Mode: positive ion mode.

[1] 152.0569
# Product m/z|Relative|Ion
80.0244|0.06|C3H2N3+ (C2H4N2O lost)
107.0357|0.03|
110.0346|0.28|C4H4N3O+ (CH2N2 lost)
134.0471|0.03|
135.0306|1.00|C5H3N4O+ (NH3 lost)
136.0141|0.06|
136.0361|0.04|
152.0571|0.17|precursor
ID: Composition C5H6N5O+; not identified further. Retention 56 s.

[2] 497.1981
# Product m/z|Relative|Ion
96.0432|0.05|
126.0545|0.30|C6H8NO2+
127.0570|0.04|
136.0640|0.06|
137.0458|0.21|
138.0551|1.00|C7H8NO2+
139.0602|0.06|
144.0657|0.16|C6H10NO3+
152.0552|0.04|
168.0666|0.31|C8H10NO3+
186.0765|0.26|C8H12NO4+
187.0822|0.05|
204.0871|0.26|C8H14NO5+ HexNAc oxonium
205.0919|0.03|
ID: C19H32N2O13, seen as [M+H]+. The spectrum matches (NAG)(NAM)-None, CC(=O)NC1C(OC2C(CO)OC(O)C(NC(C)=O)C2OC(C)C(=O)O)OC(CO)C(O)C1O (MSI level 2). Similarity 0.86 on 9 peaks. Retention 59 s.

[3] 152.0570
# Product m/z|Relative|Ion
80.0252|0.05|
93.0087|0.03|
107.0342|0.07|
110.0356|0.30|C4H4N3O+ (CH2N2 lost)
111.0372|0.04|
128.0468|0.03|
134.0459|0.03|C5H4N5+ (H2O lost)
135.0302|1.00|C5H3N4O+ (NH3 lost)
136.0347|0.08|
152.0565|0.26|precursor
ID: guanine, C5H5N5O, [M+H]+, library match (level 2). SMILES Nc1nc(=O)c2[nH]cnc2[nH]1 The spectrum does not separate it from Isoguanine (Nc1nc(=O)[nH]c2nc[nH]c12). (Organoheterocyclic compounds > Imidazopyrimidines). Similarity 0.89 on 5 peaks. Retention 60 s.

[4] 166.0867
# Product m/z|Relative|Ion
77.0382|0.05|
79.0545|0.05|C6H7+ (C3H5NO2 lost)
91.0544|0.10|C7H7+ benzyl/tropylium
93.0697|0.08|C7H9+ (C2H3NO2 lost)
94.0289|0.04|
103.0543|0.79|C8H7+ (CH5NO2 lost)
104.0576|0.07|
120.0808|1.00|C8H10N+ phenylalanine immonium
121.0837|0.10|
122.0233|0.03|
ID: Neutral formula C9H11NO2 ([M+H]+); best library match Phenylalanine, SMILES NC(Cc1ccccc1)C(=O)O. Belongs to Organic acids and derivatives > Carboxylic acids and derivatives. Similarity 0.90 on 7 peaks. Retention 79 s.

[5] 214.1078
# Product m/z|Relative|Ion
80.0487|0.40|C5H6N+ (C5H10O4 lost)
81.0703|0.18|C6H9+ (C4H7NO4 lost)
91.0551|0.19|
93.0700|0.30|C7H9+ (C3H7NO4 lost)
95.0857|0.30|C7H11+ (C3H5NO4 lost)
97.0658|0.19|
108.0793|0.25|
109.0649|0.18|C7H9O+ (C3H7NO3 lost)
109.0885|0.14|
116.0699|0.21|
122.0966|1.00|C8H12N+ (C2H4O4 lost)
126.0556|0.16|C6H8NO2+ (C4H8O2 lost)
150.0916|0.29|C9H12NO+ (CH2O2 + H2O lost)
168.1014|0.69|C9H14NO2+ (CH2O2 lost)
ID: [M+H]+ of C10H15NO4. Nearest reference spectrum kainic acid, C=C(C)C1CNC(C(=O)O)C1CC(=O)O; the fit is partial, so an isomer is as likely. Belongs to Organic acids and derivatives > Carboxylic acids and derivatives. Retention 86 s.

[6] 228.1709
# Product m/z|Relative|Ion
79.0552|0.10|C6H7+ (C5H15N3O2 lost)
86.0966|0.10|C5H12N+ (C6H10N2O2 lost)
91.0533|0.13|C7H7+ (C4H15N3O2 lost)
94.0653|0.26|C6H8N+ (C5H14N2O2 lost)
105.0701|0.09|C8H9+ (C3H13N3O2 lost)
107.0850|0.14|C8H11+ (C3H11N3O2 lost)
116.0732|0.10|
125.0965|0.10|C8H13O+ (C3H9N3O lost)
150.1287|0.46|C10H16N+ (CH6N2O2 lost)
168.1385|1.00|C10H18NO+ (CH4N2O lost)
169.1412|0.09|
186.1488|0.46|C10H20NO2+ (CH2N2 lost)
210.1610|0.30|C11H20N3O+ (H2O lost)
228.1706|0.44|precursor
ID: Ion formula probably C11H22N3O2+. Retention 185 s.

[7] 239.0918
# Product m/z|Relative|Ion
91.0558|0.24|
119.0857|0.18|C9H11+ (C3H4O5 lost)
135.0802|0.59|C9H11O+ (C3H4O4 lost)
137.0594|0.28|C8H9O2+ (C4H6O3 lost)
147.0805|0.32|C10H11O+ (C2H4O4 lost)
148.0878|0.26|C10H12O+•
149.0951|0.18|
151.0748|1.00|C9H11O2+ (C3H4O3 lost)
152.0782|0.12|
165.0945|0.07|
175.0764|0.09|C11H11O2+ (CH2O2 + H2O lost)
179.0697|0.07|C10H11O3+ (C2H4O2 lost)
193.0850|0.73|C11H13O3+ (CH2O2 lost)
194.0882|0.08|
ID: Ion C12H15O5+, likely [M+H]+ of C12H14O5; structure open. Retention 216 s.

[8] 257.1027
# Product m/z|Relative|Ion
91.0553|0.06|
117.0704|0.07|C9H9+ (C3H8O6 lost)
119.0850|0.20|C9H11+ (C3H6O6 lost)
135.0803|0.33|C9H11O+ (C3H6O5 lost)
137.0582|0.15|
147.0807|0.32|C10H11O+ (C2H6O5 lost)
148.0861|0.19|
149.0956|0.26|C10H13O+ (C2H4O5 lost)
151.0757|0.53|C9H11O2+ (C3H6O4 lost)
152.0798|0.09|
165.0907|0.16|C10H13O2+ (C2H4O4 lost)
175.0774|0.10|
193.0857|1.00|C11H13O3+ (CH2O2 + H2O lost)
194.0899|0.15|
ID: Ion C12H17O6+, likely [M+H]+ of C12H16O6; structure open. Retention 217 s.
Structure candidates for C12H16O6 [M+H]+, most likely first: Paralactonic acid D, CC1C=C(CCC(=O)O)C(=O)OC1CCC(=O)O 7%; CC1(C)CC(=O)C(C(CC(=O)O)C(=O)O)=C(O)C1 4%; none of these 89%

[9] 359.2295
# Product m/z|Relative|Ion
84.0812|0.09|C5H10N+
86.0967|0.27|C5H12N+
116.0700|0.13|C5H10NO2+
120.0805|0.21|C8H10N+
129.1029|0.15|C6H13N2O+
130.0837|0.10|
132.1029|0.29|C6H14NO2+
136.0738|0.10|
143.1186|1.00|C7H15N2O+
144.1192|0.09|
171.1131|0.24|C8H15N2O2+ (C8H16N2O3 lost)
189.1236|0.15|C8H17N2O3+ (C8H14N2O2 lost)
197.1282|0.10|C10H17N2O2+ (C6H14N2O3 lost)
201.1233|0.10|C9H17N2O3+ (C7H14N2O2 lost)
ID: Ion C16H31N4O5+, likely [M+H]+ of C16H30N4O5; structure open. Class: Polypeptides. Retention 218 s.

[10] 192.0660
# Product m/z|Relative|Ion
118.0656|0.08|C8H8N+ (C2H2O3 lost)
128.0495|0.65|C9H6N+ (CH2O2 + H2O lost)
129.0519|0.05|
132.0440|0.19|C8H6NO+ (C2H4O2 lost)
146.0604|1.00|C9H8NO+ (CH2O2 lost)
147.0640|0.12|
ID: Putatively (2-oxo-2,3-dihydro-1H-indol-3-yl)acetic acid (C10H9NO3, [M+H]+): c1cccc2c1C(CC(=O)O)C(=O)N2 Alternative with the same formula: 2-oxo-1,2,3,4-tetrahydroquinoline-4-carboxylic acid (O=C1CC(C(=O)O)c2ccccc2N1). (Organoheterocyclic compounds > Indoles and derivatives). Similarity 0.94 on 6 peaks. Retention 228 s.

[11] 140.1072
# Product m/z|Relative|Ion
95.0862|0.08|C7H11+ (CH3NO lost)
96.0445|0.16|C5H6NO+ (C3H8 lost)
106.0651|0.05|C7H8N+ (CH6O lost)
107.0724|0.06|
110.0599|1.00|C6H8NO+ (C2H6 lost)
111.0675|0.32|
112.0746|0.06|
122.0960|0.09|C8H12N+ (H2O lost)
123.0808|0.06|C8H11O+ (NH3 lost)
125.0831|0.04|
140.1066|0.14|precursor
ID: Composition C8H14NO+; not identified further. Retention 254 s.

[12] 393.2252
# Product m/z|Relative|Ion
86.0965|0.04|
120.0810|0.09|
313.2115|0.05|
331.2245|0.25|C19H32NaO3+ (CH2O3 lost)
332.2277|0.05|
339.1944|0.03|
357.2027|0.15|
358.2068|0.05|
375.2140|1.00|C20H32NaO5+ (H2O lost)
376.2166|0.19|
377.2190|0.04|
393.2245|0.52|precursor
ID: Ion C20H34NaO6+, likely [M+Na]+ of C20H34O6; structure open. Retention 259 s.

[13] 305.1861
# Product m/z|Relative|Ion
95.0860|0.10|C7H11+
108.0805|0.12|C7H10N+ (C10H15NO3 lost)
120.0807|0.13|C8H10N+ (C9H15NO3 lost)
121.0890|0.09|
124.0760|0.24|C7H10NO+ (C10H15NO2 lost)
131.0833|0.04|
138.0914|0.22|C8H12NO+ (C9H13NO2 lost)
162.0907|0.08|C10H12NO+ (C7H13NO2 lost)
166.0855|0.23|C9H12NO2+ (C8H13NO lost)
180.1019|1.00|C10H14NO2+ (C7H11NO lost)
181.1044|0.13|
217.1714|0.04|
245.1260|0.07|
245.1648|0.19|C15H21N2O+ (C2H4O2 lost)
ID: Composition C17H25N2O3+; not identified further. Retention 262 s.

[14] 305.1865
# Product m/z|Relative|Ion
95.0852|0.08|C7H11+
108.0805|0.18|C7H10N+ (C10H15NO3 lost)
110.0971|0.04|
120.0800|0.10|C8H10N+ (C9H15NO3 lost)
121.0884|0.07|
122.0959|0.04|
124.0760|0.14|C7H10NO+ (C10H15NO2 lost)
138.0906|0.15|C8H12NO+ (C9H13NO2 lost)
162.0922|0.05|C10H12NO+ (C7H13NO2 lost)
166.0867|0.18|C9H12NO2+ (C8H13NO lost)
167.0938|0.04|
180.1016|1.00|C10H14NO2+ (C7H11NO lost)
181.1055|0.12|
245.1655|0.13|C15H21N2O+ (C2H4O2 lost)
ID: Composition C17H25N2O3+; not identified further. Retention 264 s.

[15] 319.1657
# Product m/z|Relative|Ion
106.0657|0.09|C7H8N+
124.0755|0.05|C7H10NO+ (C10H13NO3 lost)
132.0816|0.05|C9H10N+ (C8H13NO4 lost)
134.0603|0.18|C8H8NO+ (C9H15NO3 lost)
135.0672|0.09|
136.0766|0.05|C8H10NO+ (C9H13NO3 lost)
148.0759|1.00|C9H10NO+ (C8H13NO3 lost)
149.0802|0.16|
166.0865|0.73|C9H12NO2+ (C8H11NO2 lost)
167.0901|0.07|
176.0710|0.18|C10H10NO2+ (C7H13NO2 lost)
194.0813|0.57|C10H12NO3+ (C7H11NO lost)
195.0848|0.06|
259.1435|0.04|C15H19N2O2+ (C2H4O2 lost)
ID: Ion C17H23N2O4+, likely [M+H]+ of C17H22N2O4; structure open. Retention 267 s.

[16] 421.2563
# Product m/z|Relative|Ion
81.0710|0.02|
149.1332|0.01|C11H17+
186.1040|0.01|
187.1496|0.02|
283.1472|0.02|
305.1707|0.04|
343.2201|0.01|
353.2531|0.01|
359.2187|0.01|C20H32NaO4+ (C2H6O2 lost)
361.2345|0.24|C20H34NaO4+ (C2H4O2 lost)
362.2383|0.06|
403.2483|0.03|
419.2358|0.02|
421.2553|1.00|precursor
ID: Ion C22H38NaO6+, likely [M+Na]+ of C22H38O6; structure open. Class: Prenol lipids. Retention 287 s.

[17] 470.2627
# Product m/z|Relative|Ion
100.1113|0.05|C6H14N+
230.0791|1.00|C11H13NNaO3+
231.0832|0.12|
295.1797|0.04|
339.1688|0.15|C18H24N2NaO3+ (C6H13NO2 lost)
340.1735|0.06|
357.1780|0.23|C18H26N2NaO4+ (C6H11NO lost)
358.1849|0.05|
ID: Ion C24H37N3NaO5+, likely [M+Na]+ of C24H37N3O5; structure open. Retention 313 s.

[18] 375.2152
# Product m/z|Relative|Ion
95.0847|0.06|C7H11+
119.0801|0.06|
121.1030|0.07|
135.1167|0.05|C10H15+
145.1025|0.06|
147.1158|0.06|
197.1334|0.05|C15H17+ (C5H15NaO5 lost)
357.2038|1.00|C20H30NaO4+ (H2O lost)
358.2074|0.12|
359.2204|0.46|
360.2213|0.16|
373.1940|0.10|
375.2129|0.16|precursor
ID: Ion C20H32NaO5+, likely [M+Na]+ of C20H32O5; structure open. Retention 323 s.
Structure candidates for C20H32O5 [M+Na]+, most likely first: Prostaglandin E2, CCCCCC(O)C=CC1C(O)CC(=O)C1CC=CCCCC(=O)O 33%; PGI2, CCCCCC(O)C=CC1C(O)CC2OC(=CCCCC(=O)O)CC21 18%; CC1(CC(=O)O)CCC2(O1)C(CO)=CCC1C(C)(C)C(O)CCC12C 16%; CC(C)C1C=C2C(O)CC3C(C)(C(=O)O)CCCC3(C)C2(O)C(O)C1 9%; Prostaglandin H2, CCCCCC(O)C=CC1C2CC(OO2)C1CC=CCCCC(=O)O 4%; none of these 20%

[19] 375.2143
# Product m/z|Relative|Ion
159.1186|0.05|
313.2155|0.22|C19H30NaO2+ (CH2O3 lost)
314.2198|0.05|
317.1729|0.07|
357.2038|1.00|C20H30NaO4+ (H2O lost)
358.2072|0.18|
359.2177|0.19|
373.2012|0.04|
375.2148|0.16|precursor
ID: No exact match. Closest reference: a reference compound, CC(CCC(=O)O)C1CCC2(O)C3C(O)CC4CC(O)CCC4(C)C3CCC12C ([M+Na]+ 431.2768), shifted by -56.0626 (-C4H8). That gives C20H32O5 ([M+Na]+). Treat the relationship as a lead only. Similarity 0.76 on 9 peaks. Retention 327 s.

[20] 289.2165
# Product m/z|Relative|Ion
93.0696|0.39|C7H9+ (C12H20O2 lost)
105.0699|0.20|C8H9+ (C11H20O2 lost)
107.0857|0.50|C8H11+ (C11H18O2 lost)
119.0856|0.24|C9H11+ (C10H18O2 lost)
121.1014|0.58|C9H13+ (C10H16O2 lost)
123.1183|0.20|
133.1014|0.31|C10H13+ (C9H16O2 lost)
135.1171|0.77|C10H15+ (C9H14O2 lost)
145.1010|0.22|C11H13+ (C8H16O2 lost)
147.1164|0.24|C11H15+ (C8H14O2 lost)
149.1326|0.50|C11H17+ (C8H12O2 lost)
159.1160|0.18|C12H15+ (C7H14O2 lost)
161.1327|1.00|C12H17+ (C7H12O2 lost)
176.1559|0.44|C13H20+•
ID: Composition C19H29O2+; not identified further. Retention 328 s.

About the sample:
Organism or sample type: Kyphosus
MS platform: maXis
Run details: gut section: hindgut; method: polar C18, ESI positive, DDA, maXis HD; extract: 50% MeOH/H2O; material: gut digesta
Project: Fishgut Samples from Kona June 2019
